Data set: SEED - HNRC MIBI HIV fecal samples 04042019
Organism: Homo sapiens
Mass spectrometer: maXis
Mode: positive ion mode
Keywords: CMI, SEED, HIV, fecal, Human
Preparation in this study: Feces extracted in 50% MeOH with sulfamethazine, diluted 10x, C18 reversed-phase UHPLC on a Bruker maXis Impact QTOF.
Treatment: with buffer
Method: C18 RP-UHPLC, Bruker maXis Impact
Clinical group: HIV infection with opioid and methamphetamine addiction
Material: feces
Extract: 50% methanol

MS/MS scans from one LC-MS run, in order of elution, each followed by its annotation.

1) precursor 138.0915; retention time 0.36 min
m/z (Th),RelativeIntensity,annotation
77.0387,481,C6H5+ phenyl
91.0545,502,C7H7+ benzyl/tropylium
92.0586,72,
93.0710,148,C7H9+ (loss of CH3NO)
94.0431,60,
102.0452,37,
103.0544,999,C8H7+ (loss of H2O + NH3)
104.0602,46,
105.0454,227,
107.0483,26,
118.9220,30,
121.0646,599,C8H9O+ (loss of NH3)
122.0671,66,
Interpretation: Putatively Tyramine (C8H11NO, [M+H]+): NCCc1ccc(O)cc1

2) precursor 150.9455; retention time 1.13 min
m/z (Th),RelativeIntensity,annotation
59.9910,108,CH2NS+ (loss of CHNS2)
64.9519,56,HS2+ (loss of C2H2N2S)
75.0018,999,
75.9439,257,
76.9965,69,
91.9628,366,CH2NS2+ (loss of CHNS)
108.9240,655,CHS3+ (loss of CH2N2)
150.9450,571,C2H3N2S3+ (precursor)
Interpretation: C2H3N2S3+; most likely C2H2N2S3 as [M+H]+. No structure assigned. Estimated probability 0.97.
Ranked candidates for C2H2N2S3 [M+H]+: 2,5-Dimercapto-1,3,4-thiadiazole, S=c1[nH][nH]c(=S)s1 (0.30); 3-amino-1,4,2-dithiazole-5-thione, Nc1nsc(=S)s1 (0.22); 5-amino-1,2,4-dithiazole-3-thione, Nc1nc(=S)ss1 (0.16); not listed (0.32)

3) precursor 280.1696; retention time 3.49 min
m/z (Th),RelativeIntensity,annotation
115.0552,55,C9H7+
153.0686,129,
178.0773,55,
190.0752,62,
191.0862,147,C15H11+ (loss of C4H11NO)
205.1024,274,C16H13+ (loss of C3H9NO)
215.0851,468,
216.0931,999,C17H12+•
217.0970,161,
228.0941,54,
229.1031,153,
231.1167,574,C18H15+ (loss of CH7NO)
232.1184,54,
263.1635,56,
Interpretation: Ion formula C19H22NO+; adduct and structure open. Likely class: Dibenzocycloheptenes. Estimated probability 1.00.

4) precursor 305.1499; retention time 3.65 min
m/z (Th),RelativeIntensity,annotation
122.0597,53,C7H8NO+
138.0912,115,C8H12NO+
200.1088,284,
202.1093,62,
214.1224,125,C14H16NO+ (loss of C2H5NO3)
217.1334,235,C13H17N2O+ (loss of C3H4O3)
228.1008,63,
229.1046,57,
233.1272,56,
242.1200,93,
245.1285,999,C14H17N2O2+ (loss of C2H4O2)
246.1320,89,
259.1461,59,
287.1385,165,C16H19N2O3+ (loss of H2O)
Interpretation: C16H21N2O4+; most likely C16H20N2O4 as [M+H]+. No structure assigned. Estimated probability 0.93.
Ranked candidates for C16H20N2O4 [M+H]+: CCC1=C(C=C2NC(=O)C(CCC(=O)O)=C2C)NC(=O)C1C (0.14); CCC1C(=O)NC(C=C2NC(=O)C(CCC(=O)O)=C2C)=C1C (0.14); not listed (0.72)

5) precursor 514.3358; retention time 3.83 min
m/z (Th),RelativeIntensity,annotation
106.0654,66,C7H8N+
117.0701,97,C9H9+
124.1124,59,C8H14N+
252.1203,15,C14H16F2NO+ (*C(NC(=O)C1CCC(F)(F)CC1)c1ccccc1)
260.1451,29,C16H19FNO+
280.1513,999,C16H20F2NO+ (*CCC(NC(=O)C1CCC(F)(F)CC1)c1ccccc1)
281.1548,184,
282.1584,15,
389.2403,570,
390.2437,167,
391.2468,19,
514.3356,20,C29H42F2N5O+ (precursor)
Interpretation: Putatively Maraviroc (C29H41F2N5O, [M+H]+): Cc1nnc(C(C)C)n1C1CC2CCC(C1)N2CCC(NC(=O)C1CCC(F)(F)CC1)c1ccccc1
